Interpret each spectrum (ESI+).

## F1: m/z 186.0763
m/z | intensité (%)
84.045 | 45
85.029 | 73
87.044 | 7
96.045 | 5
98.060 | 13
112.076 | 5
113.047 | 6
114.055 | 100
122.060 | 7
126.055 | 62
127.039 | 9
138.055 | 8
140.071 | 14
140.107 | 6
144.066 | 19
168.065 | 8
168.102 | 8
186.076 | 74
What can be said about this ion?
Ion formula C8H12NO4+; adduct and structure open. Confidence 1.00. Retention 4.8 min.
Peaks: 84.045 = C4H6NO+ loss of C4H6O3 | 85.029 = C4H5O2+ loss of C4H7NO2 | 87.044 = C4H7O2+ loss of C4H5NO2 | 96.045 = C5H6NO+ loss of C3H6O3 | 98.060 = C5H8NO+ loss of C3H4O3 | 112.076 = C6H10NO+ loss of C2H2O3 | 114.055 = C5H8NO2+ loss of C3H4O2 | 122.060 = C7H8NO+ loss of CH2O2 + H2O | 126.055 = C6H8NO2+ loss of C2H4O2 | 127.039 = C6H7O3+ loss of C2H5NO | 138.055 = C7H8NO2+ loss of CH4O2 | 140.071 = C7H10NO2+ loss of CH2O2 | 144.066 = C6H10NO3+ loss of C2H2O | 186.076 = precursor

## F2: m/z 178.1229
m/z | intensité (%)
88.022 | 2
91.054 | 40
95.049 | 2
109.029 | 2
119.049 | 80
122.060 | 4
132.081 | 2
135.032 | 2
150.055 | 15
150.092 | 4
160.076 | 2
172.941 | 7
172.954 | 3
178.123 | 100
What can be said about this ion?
Ion formula C11H16NO+; adduct and structure open. Confidence 1.00. Retention 4.8 min.
Peaks: 91.054 = C7H7+ loss of C4H9NO | 119.049 = C8H7O+ loss of C3H9N | 122.060 = C7H8NO+ loss of C4H8 | 150.092 = C9H12NO+ loss of C2H4 | 178.123 = precursor

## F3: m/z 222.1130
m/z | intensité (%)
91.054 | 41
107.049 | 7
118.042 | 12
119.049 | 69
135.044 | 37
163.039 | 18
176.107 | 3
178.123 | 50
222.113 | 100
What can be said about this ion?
Ion formula C12H16NO3+; adduct and structure open. Confidence 1.00. Retention 4.8 min.
Peaks: 91.054 = C7H7+ loss of C5H9NO3 | 107.049 = C7H7O+ loss of C5H9NO2 | 118.042 = C8H6O+• | 119.049 = C8H7O+ loss of C4H9NO2 | 135.044 = C8H7O2+ loss of C4H9NO | 163.039 = C9H7O3+ loss of C3H9N | 178.123 = C11H16NO+ loss of CO2 | 222.113 = precursor

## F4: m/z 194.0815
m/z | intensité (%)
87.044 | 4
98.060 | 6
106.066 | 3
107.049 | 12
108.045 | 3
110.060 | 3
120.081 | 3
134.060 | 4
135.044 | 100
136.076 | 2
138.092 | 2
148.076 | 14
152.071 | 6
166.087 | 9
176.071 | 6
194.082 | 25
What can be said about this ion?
Ion formula C10H12NO3+; adduct and structure open. Confidence 0.99. Retention 4.9 min.
Peaks: 98.060 = C5H8NO+ loss of C5H4O2 | 107.049 = C7H7O+ loss of C3H5NO2 | 135.044 = C8H7O2+ loss of C2H5NO | 148.076 = C9H10NO+ loss of CH2O2 | 152.071 = C8H10NO2+ loss of C2H2O | 166.087 = C9H12NO2+ loss of CO | 176.071 = C10H10NO2+ loss of H2O | 194.082 = precursor

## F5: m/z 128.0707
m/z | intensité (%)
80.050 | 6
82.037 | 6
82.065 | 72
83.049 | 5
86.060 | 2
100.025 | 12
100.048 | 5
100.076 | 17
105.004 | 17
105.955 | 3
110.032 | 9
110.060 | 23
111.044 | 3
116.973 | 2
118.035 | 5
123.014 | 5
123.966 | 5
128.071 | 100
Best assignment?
Ion formula C6H10NO2+; adduct and structure open. Confidence 0.97. Retention 4.7 min.
Peaks: 80.050 = C5H6N+ loss of CH4O2 | 82.065 = C5H8N+ loss of CH2O2 | 83.049 = C5H7O+ loss of CH3NO | 100.076 = C5H10NO+ loss of CO | 110.060 = C6H8NO+ loss of H2O | 111.044 = C6H7O2+ loss of NH3 | 128.071 = precursor

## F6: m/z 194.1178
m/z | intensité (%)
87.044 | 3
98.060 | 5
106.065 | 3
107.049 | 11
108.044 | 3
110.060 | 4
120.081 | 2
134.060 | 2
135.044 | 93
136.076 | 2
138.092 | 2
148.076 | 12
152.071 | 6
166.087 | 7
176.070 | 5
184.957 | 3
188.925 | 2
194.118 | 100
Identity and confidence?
Ion formula C11H16NO2+; adduct and structure open. Confidence 1.00. Retention 4.7 min.
Peaks: 98.060 = C5H8NO+ loss of C6H8O | 107.049 = C7H7O+ loss of C4H9NO | 110.060 = C6H8NO+ loss of C5H8O | 135.044 = C8H7O2+ loss of C3H9N | 148.076 = C9H10NO+ loss of C2H6O | 152.071 = C8H10NO2+ loss of C3H6 | 166.087 = C9H12NO2+ loss of C2H4 | 194.118 = precursor
Possible structures (probability): isoproterenol, CC(C)NCC(O)c1ccc(O)c(O)c1 as [M+H-H2O]+ 0.14 | 2-phenyl-2-(propan-2-ylamino)acetic acid, CC(C)NC(C(=O)O)c1ccccc1 as [M+H]+ 0.06 | (4-carboxyphenyl)methyl-trimethylazanium, C[N+](C)(C)Cc1ccc(C(=O)O)cc1 as [M]+ 0.05 | 2-phenyl-2-(propylamino)acetic acid, CCCNC(C(=O)O)c1ccccc1 as [M+H]+ 0.04 | none of these 0.71

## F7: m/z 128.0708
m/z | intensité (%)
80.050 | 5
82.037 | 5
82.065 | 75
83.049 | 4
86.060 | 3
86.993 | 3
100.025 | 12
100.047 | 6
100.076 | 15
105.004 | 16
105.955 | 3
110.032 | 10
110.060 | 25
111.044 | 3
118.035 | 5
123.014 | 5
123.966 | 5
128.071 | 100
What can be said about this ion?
Ion formula C6H10NO2+; adduct and structure open. Confidence 0.97. Retention 4.9 min.
Peaks: 80.050 = C5H6N+ loss of CH4O2 | 82.065 = C5H8N+ loss of CH2O2 | 83.049 = C5H7O+ loss of CH3NO | 86.060 = C4H8NO+ loss of C2H2O | 100.076 = C5H10NO+ loss of CO | 110.060 = C6H8NO+ loss of H2O | 111.044 = C6H7O2+ loss of NH3 | 128.071 = precursor

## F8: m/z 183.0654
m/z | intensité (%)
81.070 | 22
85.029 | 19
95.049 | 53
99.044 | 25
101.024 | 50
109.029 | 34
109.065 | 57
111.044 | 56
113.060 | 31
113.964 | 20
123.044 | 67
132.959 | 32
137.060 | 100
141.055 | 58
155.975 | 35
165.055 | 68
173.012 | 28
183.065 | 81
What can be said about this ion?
Ion formula C9H11O4+; adduct and structure open. Confidence 1.00. Retention 4.8 min.
Peaks: 81.070 = C6H9+ loss of C3H2O4 | 85.029 = C4H5O2+ loss of C5H6O2 | 95.049 = C6H7O+ loss of C3H4O3 | 99.044 = C5H7O2+ loss of C4H4O2 | 101.024 = C4H5O3+ loss of C5H6O | 109.029 = C6H5O2+ loss of C3H6O2 | 109.065 = C7H9O+ loss of C2H2O3 | 111.044 = C6H7O2+ loss of C3H4O2 | 113.060 = C6H9O2+ loss of C3H2O2 | 123.044 = C7H7O2+ loss of C2H4O2 | 137.060 = C8H9O2+ loss of CH2O2 | 141.055 = C7H9O3+ loss of C2H2O | 165.055 = C9H9O3+ loss of H2O | 183.065 = precursor

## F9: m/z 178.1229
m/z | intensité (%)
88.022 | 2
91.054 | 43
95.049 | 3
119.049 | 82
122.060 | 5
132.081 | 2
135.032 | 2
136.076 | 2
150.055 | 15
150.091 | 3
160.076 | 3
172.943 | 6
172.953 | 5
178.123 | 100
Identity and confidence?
Ion formula C11H16NO+; adduct and structure open. Confidence 1.00. Retention 4.7 min.
Peaks: 91.054 = C7H7+ loss of C4H9NO | 119.049 = C8H7O+ loss of C3H9N | 122.060 = C7H8NO+ loss of C4H8 | 150.091 = C9H12NO+ loss of C2H4 | 178.123 = precursor

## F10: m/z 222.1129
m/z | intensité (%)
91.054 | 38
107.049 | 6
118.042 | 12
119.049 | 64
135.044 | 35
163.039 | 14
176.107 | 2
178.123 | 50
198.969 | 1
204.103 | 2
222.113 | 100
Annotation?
Ion formula C12H16NO3+; adduct and structure open. Confidence 1.00. Retention 4.7 min.
Peaks: 91.054 = C7H7+ loss of C5H9NO3 | 107.049 = C7H7O+ loss of C5H9NO2 | 118.042 = C8H6O+• | 119.049 = C8H7O+ loss of C4H9NO2 | 135.044 = C8H7O2+ loss of C4H9NO | 163.039 = C9H7O3+ loss of C3H9N | 178.123 = C11H16NO+ loss of CO2 | 222.113 = precursor

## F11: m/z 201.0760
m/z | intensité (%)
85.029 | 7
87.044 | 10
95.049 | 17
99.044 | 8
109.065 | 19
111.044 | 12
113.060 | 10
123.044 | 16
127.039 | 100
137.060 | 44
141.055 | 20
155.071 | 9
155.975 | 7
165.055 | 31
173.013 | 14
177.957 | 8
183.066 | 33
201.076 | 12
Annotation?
Ion formula C9H13O5+; adduct and structure open. Confidence 0.99. Retention 4.8 min.
Peaks: 85.029 = C4H5O2+ loss of C5H8O3 | 87.044 = C4H7O2+ loss of C5H6O3 | 95.049 = C6H7O+ loss of C3H6O4 | 99.044 = C5H7O2+ loss of C4H6O3 | 109.065 = C7H9O+ loss of C2H4O4 | 111.044 = C6H7O2+ loss of C3H6O3 | 113.060 = C6H9O2+ loss of C3H4O3 | 123.044 = C7H7O2+ loss of C2H6O3 | 127.039 = C6H7O3+ loss of C3H6O2 | 137.060 = C8H9O2+ loss of CH2O2 + H2O | 141.055 = C7H9O3+ loss of C2H4O2 | 155.071 = C8H11O3+ loss of CH2O2 | 165.055 = C9H9O3+ loss of 2 H2O | 183.066 = C9H11O4+ loss of H2O | 201.076 = precursor

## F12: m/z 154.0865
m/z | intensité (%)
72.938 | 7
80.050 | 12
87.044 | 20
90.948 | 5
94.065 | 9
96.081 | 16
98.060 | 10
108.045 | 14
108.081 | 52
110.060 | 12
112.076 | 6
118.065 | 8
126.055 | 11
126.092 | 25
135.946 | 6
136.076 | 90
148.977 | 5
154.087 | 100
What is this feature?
Ion formula C8H12NO2+; adduct and structure open. Confidence 1.00. Retention 4.8 min.
Peaks: 80.050 = C5H6N+ loss of C3H6O2 | 87.044 = C4H7O2+ loss of C4H5N | 94.065 = C6H8N+ loss of C2H4O2 | 96.081 = C6H10N+ loss of C2H2O2 | 98.060 = C5H8NO+ loss of C3H4O | 108.045 = C6H6NO+ loss of C2H6O | 108.081 = C7H10N+ loss of CH2O2 | 110.060 = C6H8NO+ loss of C2H4O | 112.076 = C6H10NO+ loss of C2H2O | 118.065 = C8H8N+ loss of 2 H2O | 126.055 = C6H8NO2+ loss of C2H4 | 126.092 = C7H12NO+ loss of CO | 136.076 = C8H10NO+ loss of H2O | 154.087 = precursor

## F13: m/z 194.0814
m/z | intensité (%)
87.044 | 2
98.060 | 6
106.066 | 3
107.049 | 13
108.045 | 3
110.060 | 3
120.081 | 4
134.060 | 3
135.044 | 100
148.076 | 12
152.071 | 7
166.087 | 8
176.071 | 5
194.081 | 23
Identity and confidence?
Ion formula C10H12NO3+; adduct and structure open. Confidence 0.99. Retention 4.7 min.
Peaks: 98.060 = C5H8NO+ loss of C5H4O2 | 107.049 = C7H7O+ loss of C3H5NO2 | 135.044 = C8H7O2+ loss of C2H5NO | 148.076 = C9H10NO+ loss of CH2O2 | 152.071 = C8H10NO2+ loss of C2H2O | 166.087 = C9H12NO2+ loss of CO | 176.071 = C10H10NO2+ loss of H2O | 194.081 = precursor

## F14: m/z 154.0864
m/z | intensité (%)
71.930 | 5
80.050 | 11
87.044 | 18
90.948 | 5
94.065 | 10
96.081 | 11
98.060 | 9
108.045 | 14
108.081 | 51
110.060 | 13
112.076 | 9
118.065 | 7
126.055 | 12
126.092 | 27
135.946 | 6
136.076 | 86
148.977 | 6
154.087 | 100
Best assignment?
Ion formula C8H12NO2+; adduct and structure open. Confidence 1.00. Retention 4.7 min.
Peaks: 80.050 = C5H6N+ loss of C3H6O2 | 87.044 = C4H7O2+ loss of C4H5N | 94.065 = C6H8N+ loss of C2H4O2 | 96.081 = C6H10N+ loss of C2H2O2 | 98.060 = C5H8NO+ loss of C3H4O | 108.045 = C6H6NO+ loss of C2H6O | 108.081 = C7H10N+ loss of CH2O2 | 110.060 = C6H8NO+ loss of C2H4O | 112.076 = C6H10NO+ loss of C2H2O | 118.065 = C8H8N+ loss of 2 H2O | 126.055 = C6H8NO2+ loss of C2H4 | 126.092 = C7H12NO+ loss of CO | 136.076 = C8H10NO+ loss of H2O | 154.087 = precursor

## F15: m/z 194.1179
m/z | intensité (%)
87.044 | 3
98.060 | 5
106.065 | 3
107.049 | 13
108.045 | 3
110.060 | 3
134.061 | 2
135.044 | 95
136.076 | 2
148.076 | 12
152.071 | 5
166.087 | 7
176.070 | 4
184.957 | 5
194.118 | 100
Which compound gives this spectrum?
Ion formula C11H16NO2+; adduct and structure open. Confidence 1.00. Retention 4.9 min.
Peaks: 98.060 = C5H8NO+ loss of C6H8O | 107.049 = C7H7O+ loss of C4H9NO | 135.044 = C8H7O2+ loss of C3H9N | 148.076 = C9H10NO+ loss of C2H6O | 152.071 = C8H10NO2+ loss of C3H6 | 166.087 = C9H12NO2+ loss of C2H4 | 194.118 = precursor
Possible structures (probability): isoproterenol, CC(C)NCC(O)c1ccc(O)c(O)c1 as [M+H-H2O]+ 0.14 | 2-phenyl-2-(propan-2-ylamino)acetic acid, CC(C)NC(C(=O)O)c1ccccc1 as [M+H]+ 0.06 | (4-carboxyphenyl)methyl-trimethylazanium, C[N+](C)(C)Cc1ccc(C(=O)O)cc1 as [M]+ 0.05 | 2-phenyl-2-(propylamino)acetic acid, CCCNC(C(=O)O)c1ccccc1 as [M+H]+ 0.04 | none of these 0.71

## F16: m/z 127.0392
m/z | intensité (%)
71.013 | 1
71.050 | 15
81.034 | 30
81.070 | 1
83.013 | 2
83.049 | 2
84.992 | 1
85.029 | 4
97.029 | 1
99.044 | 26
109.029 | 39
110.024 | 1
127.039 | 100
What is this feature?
Ion formula C6H7O3+; adduct and structure open. Confidence 1.00. Retention 4.8 min.
Peaks: 71.050 = C4H7O+ loss of C2O2 | 81.034 = C5H5O+ loss of CH2O2 | 83.013 = C4H3O2+ loss of C2H4O | 83.049 = C5H7O+ loss of CO2 | 85.029 = C4H5O2+ loss of C2H2O | 99.044 = C5H7O2+ loss of CO | 109.029 = C6H5O2+ loss of H2O | 127.039 = precursor

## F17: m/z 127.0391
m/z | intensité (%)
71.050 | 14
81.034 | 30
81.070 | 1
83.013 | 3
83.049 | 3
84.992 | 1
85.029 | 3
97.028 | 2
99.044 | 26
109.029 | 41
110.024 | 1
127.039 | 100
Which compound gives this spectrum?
Ion formula C6H7O3+; adduct and structure open. Confidence 1.00. Retention 4.7 min.
Peaks: 71.050 = C4H7O+ loss of C2O2 | 81.034 = C5H5O+ loss of CH2O2 | 83.013 = C4H3O2+ loss of C2H4O | 83.049 = C5H7O+ loss of CO2 | 85.029 = C4H5O2+ loss of C2H2O | 97.028 = C5H5O2+ loss of CH2O | 99.044 = C5H7O2+ loss of CO | 109.029 = C6H5O2+ loss of H2O | 127.039 = precursor

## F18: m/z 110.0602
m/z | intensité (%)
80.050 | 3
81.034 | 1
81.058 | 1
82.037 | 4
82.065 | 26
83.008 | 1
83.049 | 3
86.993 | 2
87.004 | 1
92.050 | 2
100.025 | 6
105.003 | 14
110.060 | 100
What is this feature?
Ion formula C6H8NO+; adduct and structure open. Confidence 0.99. Retention 4.8 min.
Peaks: 80.050 = C5H6N+ loss of CH2O | 81.034 = C5H5O+ loss of CH3N | 82.065 = C5H8N+ loss of CO | 83.049 = C5H7O+ loss of HCN | 92.050 = C6H6N+ loss of H2O | 110.060 = precursor

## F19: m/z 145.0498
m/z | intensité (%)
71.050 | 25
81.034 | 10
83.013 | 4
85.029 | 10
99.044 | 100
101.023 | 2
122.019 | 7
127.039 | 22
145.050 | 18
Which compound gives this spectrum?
Ion formula C6H9O4+; adduct and structure open. Confidence 1.00. Retention 4.8 min.
Peaks: 71.050 = C4H7O+ loss of C2H2O3 | 81.034 = C5H5O+ loss of CH2O2 + H2O | 85.029 = C4H5O2+ loss of C2H4O2 | 99.044 = C5H7O2+ loss of CH2O2 | 127.039 = C6H7O3+ loss of H2O | 145.050 = precursor

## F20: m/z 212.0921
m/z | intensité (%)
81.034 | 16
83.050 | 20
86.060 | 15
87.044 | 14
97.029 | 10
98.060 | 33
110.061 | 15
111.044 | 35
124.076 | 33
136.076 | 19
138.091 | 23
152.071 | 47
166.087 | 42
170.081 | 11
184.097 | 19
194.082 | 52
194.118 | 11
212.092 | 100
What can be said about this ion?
Ion formula C10H14NO4+; adduct and structure open. Confidence 0.99. Retention 4.8 min.
Peaks: 81.034 = C5H5O+ loss of C5H9NO3 | 83.050 = C5H7O+ loss of C5H7NO3 | 86.060 = C4H8NO+ loss of C6H6O3 | 87.044 = C4H7O2+ loss of C6H7NO2 | 97.029 = C5H5O2+ loss of C5H9NO2 | 98.060 = C5H8NO+ loss of C5H6O3 | 110.061 = C6H8NO+ loss of C4H6O3 | 111.044 = C6H7O2+ loss of C4H7NO2 | 124.076 = C7H10NO+ loss of C3H4O3 | 136.076 = C8H10NO+ loss of C2H4O3 | 138.091 = C8H12NO+ loss of C2H2O3 | 152.071 = C8H10NO2+ loss of C2H4O2 | 166.087 = C9H12NO2+ loss of CH2O2 | 170.081 = C8H12NO3+ loss of C2H2O | 184.097 = C9H14NO3+ loss of CO | 194.082 = C10H12NO3+ loss of H2O | 212.092 = precursor

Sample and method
Organism listed for the study: Solanum lycopersicum
MS platform: Q Exactive
Preparation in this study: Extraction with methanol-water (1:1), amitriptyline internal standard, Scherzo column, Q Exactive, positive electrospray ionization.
Sample metadata: method: Scherzo column, positive ESI, Q Exactive; material: soil; extract: methanol-water (1:1)
Project: Tomato Endophyte Positive Mode
MassIVE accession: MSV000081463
